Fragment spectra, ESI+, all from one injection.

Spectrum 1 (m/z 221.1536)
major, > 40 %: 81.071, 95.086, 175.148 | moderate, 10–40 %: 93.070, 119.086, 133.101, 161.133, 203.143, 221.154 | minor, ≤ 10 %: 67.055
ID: Ion formula C14H21O2+; adduct and structure open. Confidence 1.00. Elutes at 3.6 min.
Chance of each structure: 1-oxacyclopentadeca-7,10,13-trien-2-one, O=C1CCCCC=CCC=CCC=CCO1 as [M+H]+, p=6% | 1a,1b-dihomo-jasmonic acid, CCC=CCC1C(=O)CCC1CCCC(=O)O as [M+H-H2O]+, p=6% | C=C1CCC=C(C)CCC2CC(=O)OCC12 as [M+H]+, p=3% | something else, p=85%
Assigned peaks: 67.055: C5H7+ | 81.071: C6H9+ | 93.070: C7H9+ | 95.086: C7H11+ | 119.086: C9H11+ | 133.101: C10H13+ | 161.133: C12H17+ | 175.148: C13H19+ | 203.143: C14H19O+ | 221.154: C14H21O2+ precursor

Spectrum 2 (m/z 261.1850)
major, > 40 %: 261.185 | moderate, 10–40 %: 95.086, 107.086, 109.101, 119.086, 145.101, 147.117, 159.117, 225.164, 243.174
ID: Ion formula C17H25O2+; adduct and structure open. Confidence 1.00. Elutes at 3.6 min.
Assigned peaks: 95.086: C7H11+ | 107.086: C8H11+ | 109.101: C8H13+ | 119.086: C9H11+ | 145.101: C11H13+ | 147.117: C11H15+ | 159.117: C12H15+ | 225.164: C17H21+ | 243.174: C17H23O+ | 261.185: C17H25O2+ precursor

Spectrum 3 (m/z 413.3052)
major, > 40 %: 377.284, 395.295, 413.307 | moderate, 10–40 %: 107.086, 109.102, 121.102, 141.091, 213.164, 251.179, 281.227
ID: Ion formula C27H41O3+; adduct and structure open. Class: Steroids and steroid derivatives. Confidence 1.00. Elutes at 3.6 min.
Assigned peaks: 107.086: C8H11+ | 109.102: C8H13+ | 121.102: C9H13+ | 141.091: C8H13O2+ | 213.164: C16H21+ | 251.179: C19H23+ | 281.227: C21H29+ | 377.284: C27H37O+ | 395.295: C27H39O2+ | 413.307: C27H41O3+ precursor

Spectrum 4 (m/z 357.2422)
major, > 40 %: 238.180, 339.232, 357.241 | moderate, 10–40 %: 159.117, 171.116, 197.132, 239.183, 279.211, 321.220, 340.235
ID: Ion formula C23H33O3+; adduct and structure open. Class: Steroids and steroid derivatives. Confidence 0.96. Elutes at 3.6 min.
Chance of each structure: CC(CC(=O)O)C1CCC2C3C(=O)CC4CC(O)CCC4(C)C3CC(O)C12C as [M+H-2H2O]+, p=16% | Digitoxigenin, CC12CCC(O)CC1CCC1C2CCC2(C)C(C3=CC(=O)OC3)CCC12O as [M+H-H2O]+, p=5% | CC12CCC(O)CC1=CCC1C2CCC2(C)C1C1CC1C21CCC(=O)O1 as [M+H]+, p=4% | something else, p=75%
Assigned peaks: 159.117: C12H15+ | 171.116: C13H15+ | 197.132: C15H17+ | 279.211: C21H27+ | 339.232: C23H31O2+ | 357.241: C23H33O3+ precursor

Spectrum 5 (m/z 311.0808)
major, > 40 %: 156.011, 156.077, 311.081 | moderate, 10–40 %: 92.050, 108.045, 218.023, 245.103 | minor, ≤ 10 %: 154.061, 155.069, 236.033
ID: Putatively Sulfadimethoxine (C12H14N4O4S, [M+H]+): COc1cc(NS(=O)(=O)c2ccc(N)cc2)nc(OC)n1 The spectrum does not separate it from Sulfadoxine (COc1ncnc(NS(=O)(=O)c2ccc(N)cc2)c1OC). (Benzenoids / Benzene and substituted derivatives). Elutes at 3.6 min.
Assigned peaks: 92.050: C6H6N+ | 108.045: C6H6NO+ | 154.061: C6H8N3O2+ | 156.011: C6H6NO2S+ | 156.077: C6H10N3O2+ | 218.023: C6H8N3O4S+ | 245.103: C12H13N4O2+ | 311.081: C12H15N4O4S+ precursor

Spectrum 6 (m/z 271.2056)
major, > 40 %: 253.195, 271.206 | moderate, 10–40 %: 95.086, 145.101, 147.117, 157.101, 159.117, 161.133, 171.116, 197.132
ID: Ion formula C19H27O+; adduct and structure open. Class: Steroids and steroid derivatives. Confidence 1.00. Elutes at 3.6 min.
Assigned peaks: 95.086: C7H11+ | 145.101: C11H13+ | 147.117: C11H15+ | 157.101: C12H13+ | 159.117: C12H15+ | 161.133: C12H17+ | 171.116: C13H15+ | 197.132: C15H17+ | 253.195: C19H25+ | 271.206: C19H27O+ precursor

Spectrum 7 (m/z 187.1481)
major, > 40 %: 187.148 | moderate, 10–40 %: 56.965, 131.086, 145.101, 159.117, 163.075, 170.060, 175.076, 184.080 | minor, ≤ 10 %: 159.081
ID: Ion formula C14H19+; adduct and structure open. Confidence 0.91. Elutes at 3.7 min.
Assigned peaks: 131.086: C10H11+ | 145.101: C11H13+ | 159.117: C12H15+ | 187.148: C14H19+ precursor

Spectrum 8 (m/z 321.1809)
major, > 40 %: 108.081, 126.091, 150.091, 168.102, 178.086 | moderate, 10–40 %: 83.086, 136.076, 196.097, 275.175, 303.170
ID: C17H25N2O4+; most likely C17H24N2O4 as [M+H]+. No structure assigned. Confidence 0.92. Elutes at 3.7 min.
Assigned peaks: 83.086: C6H11+ | 108.081: C7H10N+ | 126.091: C7H12NO+ | 136.076: C8H10NO+ | 150.091: C9H12NO+ | 168.102: C9H14NO2+ | 178.086: C10H12NO2+ | 196.097: C10H14NO3+ | 275.175: C16H23N2O2+ | 303.170: C17H23N2O3+

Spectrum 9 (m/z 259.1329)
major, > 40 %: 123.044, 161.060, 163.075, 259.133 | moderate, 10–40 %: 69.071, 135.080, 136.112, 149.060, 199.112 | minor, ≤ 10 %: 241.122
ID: Ion formula C16H19O3+; adduct and structure open. Confidence 1.00. Elutes at 3.7 min.
Assigned peaks: 69.071: C5H9+ | 123.044: C7H7O2+ | 135.080: C9H11O+ | 149.060: C9H9O2+ | 161.060: C10H9O2+ | 163.075: C10H11O2+ | 199.112: C14H15O+ | 241.122: C16H17O2+ | 259.133: C16H19O3+ precursor

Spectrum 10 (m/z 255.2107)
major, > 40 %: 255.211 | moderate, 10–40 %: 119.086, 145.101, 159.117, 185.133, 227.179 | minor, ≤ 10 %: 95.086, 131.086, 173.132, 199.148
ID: Ion formula C19H27+; adduct and structure open. Confidence 1.00. Elutes at 3.7 min.
Assigned peaks: 95.086: C7H11+ | 119.086: C9H11+ | 131.086: C10H11+ | 145.101: C11H13+ | 159.117: C12H15+ | 173.132: C13H17+ | 185.133: C14H17+ | 199.148: C15H19+ | 227.179: C17H23+ | 255.211: C19H27+ precursor

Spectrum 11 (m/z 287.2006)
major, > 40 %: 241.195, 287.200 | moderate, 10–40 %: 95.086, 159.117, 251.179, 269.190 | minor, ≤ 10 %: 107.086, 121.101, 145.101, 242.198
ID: Ion formula C19H27O2+; adduct and structure open. Confidence 1.00. Elutes at 3.7 min.
Assigned peaks: 95.086: C7H11+ | 107.086: C8H11+ | 121.101: C9H13+ | 145.101: C11H13+ | 159.117: C12H15+ | 241.195: C18H25+ | 251.179: C19H23+ | 269.190: C19H25O+ | 287.200: C19H27O2+ precursor

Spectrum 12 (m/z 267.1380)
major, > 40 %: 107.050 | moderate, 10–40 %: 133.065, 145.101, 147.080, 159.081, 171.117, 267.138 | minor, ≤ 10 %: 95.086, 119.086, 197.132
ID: Ion formula C18H19O2+; adduct and structure open. Confidence 0.96. Elutes at 3.7 min.
Assigned peaks: 95.086: C7H11+ | 107.050: C7H7O+ | 119.086: C9H11+ | 133.065: C9H9O+ | 145.101: C11H13+ | 147.080: C10H11O+ | 159.081: C11H11O+ | 171.117: C13H15+ | 197.132: C15H17+ | 267.138: C18H19O2+ precursor

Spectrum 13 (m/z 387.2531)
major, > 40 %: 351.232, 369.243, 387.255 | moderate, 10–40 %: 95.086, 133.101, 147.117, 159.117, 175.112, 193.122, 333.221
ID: C24H35O4+; most likely C24H34O4 as [M+H]+. No structure assigned. Class: Steroids and steroid derivatives. Confidence 0.83. Elutes at 3.7 min.
Assigned peaks: 95.086: C7H11+ | 133.101: C10H13+ | 147.117: C11H15+ | 159.117: C12H15+ | 175.112: C12H15O+ | 193.122: C12H17O2+ | 333.221: C24H29O+ | 351.232: C24H31O2+ | 369.243: C24H33O3+ | 387.255: C24H35O4+ precursor

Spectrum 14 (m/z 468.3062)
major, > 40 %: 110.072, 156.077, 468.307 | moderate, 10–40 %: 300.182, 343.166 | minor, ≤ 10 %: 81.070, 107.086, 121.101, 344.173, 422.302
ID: C24H42N3O6+; most likely C24H41N3O6 as [M+H]+. No structure assigned. Confidence 0.91. Elutes at 3.7 min.
Assigned peaks: 81.070: C6H9+ | 107.086: C8H11+ | 110.072: C5H8N3+ | 121.101: C9H13+ | 156.077: C6H10N3O2+ | 422.302: C23H40N3O4+ | 468.307: C24H42N3O6+ precursor

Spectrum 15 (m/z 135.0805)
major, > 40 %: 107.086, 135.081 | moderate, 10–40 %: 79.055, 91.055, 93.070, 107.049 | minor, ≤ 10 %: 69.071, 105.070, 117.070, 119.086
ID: Ion formula C9H11O+; adduct and structure open. Confidence 1.00. Elutes at 3.8 min.
Assigned peaks: 69.071: C5H9+ | 79.055: C6H7+ | 91.055: C7H7+ | 93.070: C7H9+ | 105.070: C8H9+ | 107.049: C7H7O+ | 107.086: C8H11+ | 117.070: C9H9+ | 135.081: C9H11O+ precursor

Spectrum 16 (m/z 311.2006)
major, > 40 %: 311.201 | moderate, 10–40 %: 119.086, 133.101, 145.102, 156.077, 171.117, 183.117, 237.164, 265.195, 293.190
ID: Ion formula C21H27O2+; adduct and structure open. Confidence 0.99. Elutes at 3.8 min.
Assigned peaks: 119.086: C9H11+ | 133.101: C10H13+ | 145.102: C11H13+ | 171.117: C13H15+ | 183.117: C14H15+ | 237.164: C18H21+ | 265.195: C20H25+ | 293.190: C21H25O+ | 311.201: C21H27O2+ precursor

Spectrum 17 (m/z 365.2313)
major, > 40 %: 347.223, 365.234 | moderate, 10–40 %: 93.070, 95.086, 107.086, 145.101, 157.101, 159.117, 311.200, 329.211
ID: C21H33O5+; most likely C21H32O5 as [M+H]+. No structure assigned. Confidence 0.71. Elutes at 3.8 min.
Chance of each structure for C21H32O5 [M+H]+: Tetrahydrocortisone, CC12CCC(O)CC1CCC1C2C(=O)CC2(C)C1CCC2(O)C(=O)CO, p=16% | 3a,11b,21-Trihydroxy-20-oxo-5b-pregnan-18-al, CC12CCC(O)CC1CCC1C2C(O)CC2(C=O)C(C(=O)CO)CCC12, p=11% | Tetrahydroaldosterone, CC12CCC(O)CC1CCC1C2C2CC3(C(O)O2)C(C(=O)CO)CCC13, p=4% | something else, p=69%
Assigned peaks: 93.070: C7H9+ | 95.086: C7H11+ | 107.086: C8H11+ | 145.101: C11H13+ | 157.101: C12H13+ | 159.117: C12H15+ | 311.200: C21H27O2+ | 329.211: C21H29O3+ | 347.223: C21H31O4+ | 365.234: C21H33O5+ precursor

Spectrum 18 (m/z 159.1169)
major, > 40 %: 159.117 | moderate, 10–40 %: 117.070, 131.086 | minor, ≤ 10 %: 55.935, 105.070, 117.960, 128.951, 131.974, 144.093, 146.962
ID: Ion formula C12H15+; adduct and structure open. Confidence 1.00. Elutes at 3.8 min.
Chance of each structure for C12H16O [M+H-H2O]+: 4,6-dimethyl-1,2,3,4-tetrahydronaphthalen-1-ol, Cc1ccc2c(c1)C(C)CCC2O, p=9% | 1,6-dimethyl-3,4-dihydro-2H-naphthalen-1-ol, Cc1ccc2c(c1)CCCC2(C)O, p=9% | 4,5-dimethyl-1,2,3,4-tetrahydronaphthalen-1-ol, Cc1cccc2c1C(C)CCC2O, p=5% | 2,2,5-trimethyl-1,3-dihydroinden-1-ol, Cc1ccc2c(c1)CC(C)(C)C2O, p=3% | something else, p=74%
Assigned peaks: 105.070: C8H9+ | 117.070: C9H9+ | 131.086: C10H11+ | 144.093: C11H12+• | 159.117: C12H15+ precursor

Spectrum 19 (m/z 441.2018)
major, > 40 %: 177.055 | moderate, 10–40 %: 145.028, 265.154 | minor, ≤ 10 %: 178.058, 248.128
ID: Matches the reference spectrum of Diferuloyl putrescine. Formula C24H28N2O6, ion [M+H]+, structure COc1cc(C=CC(=O)NCCCCNC(=O)C=Cc2ccc(O)c(OC)c2)ccc1O. Class: Benzenoids > Phenols. Elutes at 3.8 min.
Assigned peaks: 145.028: C9H5O2+ | 177.055: C10H9O3+ feruloyl acylium | 248.128: C14H18NO3+ (*CCCCNC(=O)C=Cc1ccc(O)c(OC)c1) | 265.154: C14H21N2O3+ (*NCCCCNC(=O)C=Cc1ccc(O)c(OC)c1)

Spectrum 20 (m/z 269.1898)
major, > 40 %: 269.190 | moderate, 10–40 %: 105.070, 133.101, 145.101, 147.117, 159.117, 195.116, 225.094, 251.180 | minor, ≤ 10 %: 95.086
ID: Ion formula C19H25O+; adduct and structure open. Confidence 1.00. Elutes at 3.8 min.
Chance of each structure: CC12CCC3C(=CC=C4CC(O)CCC43C)C1CCC2=O as [M+H-H2O]+, p=19% | CC12C=CCC=C1C=CC1C2CCC2(C)C(=O)CCC12 as [M+H]+, p=8% | something else, p=73%
Assigned peaks: 95.086: C7H11+ | 105.070: C8H9+ | 133.101: C10H13+ | 145.101: C11H13+ | 147.117: C11H15+ | 159.117: C12H15+ | 195.116: C15H15+ | 251.180: C19H23+ | 269.190: C19H25O+ precursor

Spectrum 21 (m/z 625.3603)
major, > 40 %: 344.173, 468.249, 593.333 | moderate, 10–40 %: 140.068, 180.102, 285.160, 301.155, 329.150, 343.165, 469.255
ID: C34H49N4O7+; most likely C34H48N4O7 as [M+H]+. No structure assigned. Class: Tetrapyrroles and derivatives. Confidence 0.97. Elutes at 3.8 min.
Assigned peaks: 180.102: C10H14NO2+ | 285.160: C17H21N2O2+ | 301.155: C17H21N2O3+ | 329.150: C18H21N2O4+ | 343.165: C19H23N2O4+ | 344.173: C19H24N2O4+• | 468.249: C26H34N3O5+ | 593.333: C33H45N4O6+

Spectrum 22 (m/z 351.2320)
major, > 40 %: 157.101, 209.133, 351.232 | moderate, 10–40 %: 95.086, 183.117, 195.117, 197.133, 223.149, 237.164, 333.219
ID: Ion formula C24H31O2+; adduct and structure open. Confidence 0.96. Elutes at 3.9 min.
Assigned peaks: 95.086: C7H11+ | 157.101: C12H13+ | 183.117: C14H15+ | 195.117: C15H15+ | 197.133: C15H17+ | 209.133: C16H17+ | 223.149: C17H19+ | 237.164: C18H21+ | 351.232: C24H31O2+ precursor

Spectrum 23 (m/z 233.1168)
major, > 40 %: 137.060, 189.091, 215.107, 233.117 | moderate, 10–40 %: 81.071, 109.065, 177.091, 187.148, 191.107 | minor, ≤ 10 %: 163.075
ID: Ion formula C14H17O3+; adduct and structure open. Confidence 1.00. Elutes at 3.9 min.
Assigned peaks: 81.071: C6H9+ | 109.065: C7H9O+ | 137.060: C8H9O2+ | 163.075: C10H11O2+ | 177.091: C11H13O2+ | 189.091: C12H13O2+ | 191.107: C12H15O2+ | 215.107: C14H15O2+ | 233.117: C14H17O3+ precursor

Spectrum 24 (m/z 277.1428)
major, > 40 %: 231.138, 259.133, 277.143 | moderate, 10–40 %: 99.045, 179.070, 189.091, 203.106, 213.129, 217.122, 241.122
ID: Ion formula C16H21O4+; adduct and structure open. Confidence 0.99. Elutes at 3.9 min.
Chance of each structure: CC(=CCC1=C(C)C(=O)C(C)=C(C)C1=O)CCC(=O)O as [M+H]+, p=10% | Cc1c(C)c(O)c(C=CC2(C)CCC(=O)O2)c(C)c1O as [M+H]+, p=5% | Tocopheronic acid, CC1=C(C)C(=O)C(CCC(C)(O)CCC(=O)O)=C(C)C1=O as [M+H-H2O]+, p=4% | something else, p=81%
Assigned peaks: 99.045: C5H7O2+ | 179.070: C10H11O3+ | 189.091: C12H13O2+ | 203.106: C13H15O2+ | 213.129: C15H17O+ | 217.122: C14H17O2+ | 231.138: C15H19O2+ | 241.122: C16H17O2+ | 259.133: C16H19O3+ | 277.143: C16H21O4+ precursor

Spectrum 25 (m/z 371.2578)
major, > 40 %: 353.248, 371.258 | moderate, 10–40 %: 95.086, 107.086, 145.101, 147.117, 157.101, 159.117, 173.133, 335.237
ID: Ion formula C24H35O3+; adduct and structure open. Class: Steroids and steroid derivatives. Confidence 1.00. Elutes at 3.9 min.
Assigned peaks: 95.086: C7H11+ | 107.086: C8H11+ | 145.101: C11H13+ | 147.117: C11H15+ | 157.101: C12H13+ | 159.117: C12H15+ | 173.133: C13H17+ | 335.237: C24H31O+ | 353.248: C24H33O2+ | 371.258: C24H35O3+ precursor

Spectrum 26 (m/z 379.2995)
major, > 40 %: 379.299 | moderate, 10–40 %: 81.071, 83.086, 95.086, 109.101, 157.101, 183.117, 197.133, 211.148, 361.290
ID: Ion formula C27H39O+; adduct and structure open. Class: Steroids and steroid derivatives. Confidence 1.00. Elutes at 3.9 min.
Assigned peaks: 81.071: C6H9+ | 83.086: C6H11+ | 95.086: C7H11+ | 109.101: C8H13+ | 157.101: C12H13+ | 183.117: C14H15+ | 197.133: C15H17+ | 211.148: C16H19+ | 361.290: C27H37+ | 379.299: C27H39O+ precursor

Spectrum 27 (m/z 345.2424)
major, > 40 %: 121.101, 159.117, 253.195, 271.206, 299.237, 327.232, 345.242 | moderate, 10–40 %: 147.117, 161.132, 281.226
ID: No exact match. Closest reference: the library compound, CC1(C(=O)O)CCCC2(C)C1CCC13CC(CCC21)C1(CO)OC31 ([M+H-H2O]+ 317.2111), shifted by +28.0313 (+C2H4). Ion formula C22H33O3+. The scaffold is a hypothesis. Elutes at 3.9 min.
Assigned peaks: 121.101: C9H13+ | 147.117: C11H15+ | 159.117: C12H15+ | 161.132: C12H17+ | 253.195: C19H25+ | 271.206: C19H27O+ | 281.226: C21H29+ | 299.237: C21H31O+ | 327.232: C22H31O2+ | 345.242: C22H33O3+ precursor

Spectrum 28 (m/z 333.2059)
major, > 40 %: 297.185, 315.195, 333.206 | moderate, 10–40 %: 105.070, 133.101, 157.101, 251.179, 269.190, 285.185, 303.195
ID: C20H29O4+; most likely C20H28O4 as [M+H]+. No structure assigned. Confidence 0.75. Elutes at 4.0 min.
Assigned peaks: 105.070: C8H9+ | 133.101: C10H13+ | 157.101: C12H13+ | 251.179: C19H23+ | 269.190: C19H25O+ | 285.185: C19H25O2+ | 297.185: C20H25O2+ | 303.195: C19H27O3+ | 315.195: C20H27O3+ | 333.206: C20H29O4+ precursor

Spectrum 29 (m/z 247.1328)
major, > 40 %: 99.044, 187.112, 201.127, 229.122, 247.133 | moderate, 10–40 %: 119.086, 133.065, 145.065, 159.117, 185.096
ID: Ion formula C15H19O3+; adduct and structure open. Confidence 1.00. Elutes at 4.0 min.
Assigned peaks: 99.044: C5H7O2+ | 119.086: C9H11+ | 133.065: C9H9O+ | 145.065: C10H9O+ | 159.117: C12H15+ | 185.096: C13H13O+ | 187.112: C13H15O+ | 201.127: C14H17O+ | 229.122: C15H17O2+ | 247.133: C15H19O3+ precursor

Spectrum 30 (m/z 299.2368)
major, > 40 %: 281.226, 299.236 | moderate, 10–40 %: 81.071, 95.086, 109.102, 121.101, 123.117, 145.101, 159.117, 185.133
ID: Ion formula C21H31O+; adduct and structure open. Class: Steroids and steroid derivatives. Confidence 1.00. Elutes at 4.0 min.
Assigned peaks: 81.071: C6H9+ | 95.086: C7H11+ | 109.102: C8H13+ | 121.101: C9H13+ | 123.117: C9H15+ | 145.101: C11H13+ | 159.117: C12H15+ | 185.133: C14H17+ | 281.226: C21H29+ | 299.236: C21H31O+ precursor

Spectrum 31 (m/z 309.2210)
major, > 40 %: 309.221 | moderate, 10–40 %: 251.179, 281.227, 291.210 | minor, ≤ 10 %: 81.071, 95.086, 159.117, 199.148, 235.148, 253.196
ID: Ion formula C22H29O+; adduct and structure open. Confidence 0.97. Elutes at 4.0 min.
Assigned peaks: 81.071: C6H9+ | 95.086: C7H11+ | 159.117: C12H15+ | 199.148: C15H19+ | 235.148: C18H19+ | 251.179: C19H23+ | 253.196: C19H25+ | 281.227: C21H29+ | 291.210: C22H27+ | 309.221: C22H29O+ precursor

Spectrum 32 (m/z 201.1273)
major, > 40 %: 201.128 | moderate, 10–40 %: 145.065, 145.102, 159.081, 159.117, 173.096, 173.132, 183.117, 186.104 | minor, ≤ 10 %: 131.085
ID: Ion formula C14H17O+; adduct and structure open. Confidence 1.00. May be an in-source fragment of scan 29. Elutes at 4.0 min.
Assigned peaks: 131.085: C10H11+ | 145.065: C10H9O+ | 145.102: C11H13+ | 159.081: C11H11O+ | 159.117: C12H15+ | 173.096: C12H13O+ | 173.132: C13H17+ | 183.117: C14H15+ | 186.104: C13H14O+• | 201.128: C14H17O+ precursor

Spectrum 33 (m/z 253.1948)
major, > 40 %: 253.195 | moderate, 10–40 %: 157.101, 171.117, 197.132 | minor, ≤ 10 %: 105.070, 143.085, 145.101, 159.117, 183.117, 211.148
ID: Ion formula C19H25+; adduct and structure open. Confidence 1.00. Elutes at 4.0 min.
Chance of each structure: CC12CCC(O)CC1=CCC1C2CCC23CC2=CCC13 as [M+H-H2O]+, p=10% | Dehydroepiandrosterone, CC12CCC3C(CC=C4CC(O)CCC43C)C1CCC2=O as [M+H-2H2O]+, p=8% | CC12C=CCC1C1C(O)C=C3CC(O)CCC3(C)C1CC2 as [M+H-2H2O]+ (in silico), p=3% | something else, p=79%
Assigned peaks: 105.070: C8H9+ | 143.085: C11H11+ | 145.101: C11H13+ | 157.101: C12H13+ | 159.117: C12H15+ | 171.117: C13H15+ | 183.117: C14H15+ | 197.132: C15H17+ | 211.148: C16H19+ | 253.195: C19H25+ precursor

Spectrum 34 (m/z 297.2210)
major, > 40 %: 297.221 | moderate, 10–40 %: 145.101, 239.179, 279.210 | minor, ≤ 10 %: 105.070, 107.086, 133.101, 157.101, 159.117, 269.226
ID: Ion formula C21H29O+; adduct and structure open. Class: Steroids and steroid derivatives. Confidence 1.00. Elutes at 4.0 min.
Assigned peaks: 105.070: C8H9+ | 107.086: C8H11+ | 133.101: C10H13+ | 145.101: C11H13+ | 157.101: C12H13+ | 159.117: C12H15+ | 239.179: C18H23+ | 269.226: C20H29+ | 279.210: C21H27+ | 297.221: C21H29O+ precursor

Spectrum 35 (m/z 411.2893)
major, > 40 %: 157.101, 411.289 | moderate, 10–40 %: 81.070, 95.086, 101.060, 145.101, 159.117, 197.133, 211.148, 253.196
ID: Ion formula C27H39O3+; adduct and structure open. Class: Steroids and steroid derivatives. Confidence 1.00. Elutes at 4.0 min.
Assigned peaks: 81.070: C6H9+ | 95.086: C7H11+ | 101.060: C5H9O2+ | 145.101: C11H13+ | 157.101: C12H13+ | 159.117: C12H15+ | 197.133: C15H17+ | 211.148: C16H19+ | 253.196: C19H25+ | 411.289: C27H39O3+ precursor

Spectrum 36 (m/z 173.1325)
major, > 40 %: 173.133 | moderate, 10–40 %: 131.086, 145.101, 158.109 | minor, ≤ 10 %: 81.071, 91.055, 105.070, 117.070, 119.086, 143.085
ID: Ion formula C13H17+; adduct and structure open. Confidence 1.00. May be an in-source fragment of scan 32. Elutes at 4.0 min.
Assigned peaks: 81.071: C6H9+ | 91.055: C7H7+ | 105.070: C8H9+ | 117.070: C9H9+ | 119.086: C9H11+ | 131.086: C10H11+ | 143.085: C11H11+ | 145.101: C11H13+ | 158.109: C12H14+• | 173.133: C13H17+ precursor

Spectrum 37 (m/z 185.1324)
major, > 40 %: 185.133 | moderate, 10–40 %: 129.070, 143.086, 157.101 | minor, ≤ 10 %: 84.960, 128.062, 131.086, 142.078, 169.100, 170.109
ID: Ion formula C14H17+; adduct and structure open. Confidence 1.00. Elutes at 4.0 min.
Assigned peaks: 129.070: C10H9+ | 131.086: C10H11+ | 143.086: C11H11+ | 157.101: C12H13+ | 170.109: C13H14+• | 185.133: C14H17+ precursor

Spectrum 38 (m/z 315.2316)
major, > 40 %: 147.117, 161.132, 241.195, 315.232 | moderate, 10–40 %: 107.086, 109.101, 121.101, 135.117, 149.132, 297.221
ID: Ion formula C21H31O2+; adduct and structure open. Confidence 1.00. Elutes at 4.0 min.
Assigned peaks: 107.086: C8H11+ | 109.101: C8H13+ | 121.101: C9H13+ | 135.117: C10H15+ | 147.117: C11H15+ | 149.132: C11H17+ | 161.132: C12H17+ | 241.195: C18H25+ | 297.221: C21H29O+ | 315.232: C21H31O2+ precursor

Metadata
Species: Rattus norvegicus
Mass spectrometer: Q Exactive
Study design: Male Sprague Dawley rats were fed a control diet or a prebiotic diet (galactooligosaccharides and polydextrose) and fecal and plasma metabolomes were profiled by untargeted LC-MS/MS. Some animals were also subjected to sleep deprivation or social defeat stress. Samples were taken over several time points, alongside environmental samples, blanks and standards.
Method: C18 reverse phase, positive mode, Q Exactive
Time: time point 3
Extract: methanol-water methanol-water (1:1)
Material: feces
Sleep: sleep deprivation
Latitude and longitude as deposited: 42.06 N, 87.67 W
Strain: Sprague Dawley
Treatment: prebiotic diet (GOS and polydextrose)
Data set: ONR Primary - Stool and Plasma
Tags: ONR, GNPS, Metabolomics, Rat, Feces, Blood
